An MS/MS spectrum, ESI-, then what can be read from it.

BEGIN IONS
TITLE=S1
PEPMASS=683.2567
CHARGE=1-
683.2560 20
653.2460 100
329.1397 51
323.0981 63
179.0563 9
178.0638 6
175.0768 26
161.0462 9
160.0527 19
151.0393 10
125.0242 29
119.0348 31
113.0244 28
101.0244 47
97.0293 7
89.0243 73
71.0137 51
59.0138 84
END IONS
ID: Ion C32H43O16-, likely [M-H]- of C32H44O16; structure open. (p = 0.99). Energy setting: 27.5.
Candidates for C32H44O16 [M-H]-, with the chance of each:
COc1cc(CC2COC(c3ccc(OC4OC(COC5OC(CO)C(O)C(O)C5O)C(O)C(O)C4O)c(OC)c3)C2CO)ccc1O 21%
COc1cc(C2OCC(Cc3ccc(OC4OC(COC5OC(CO)C(O)C(O)C5O)C(O)C(O)C4O)c(OC)c3)C2CO)ccc1O (in silico) 13%
none of these 66%
Fragment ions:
m/z 59.0138 C2H3O2-
m/z 71.0137 C3H3O2-
m/z 89.0243 C3H5O3-
m/z 97.0293 C5H5O2-
m/z 101.0244 C4H5O3-
m/z 113.0244 C5H5O3-
m/z 119.0348 C4H7O4-
m/z 125.0242 C6H5O3-
m/z 151.0393 C8H7O3-
m/z 160.0527 C10H8O2-•
m/z 161.0462 C6H9O5-
m/z 175.0768 C11H11O2-
m/z 179.0563 C6H11O6-
m/z 323.0981 C12H19O10-
m/z 329.1397 C19H21O5-
m/z 653.2460 C31H41O15-
m/z 683.2560 C32H43O16- precursor

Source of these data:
Species named by the depositors: Coptis chinensis
MS platform: Q Exactive
Dataset: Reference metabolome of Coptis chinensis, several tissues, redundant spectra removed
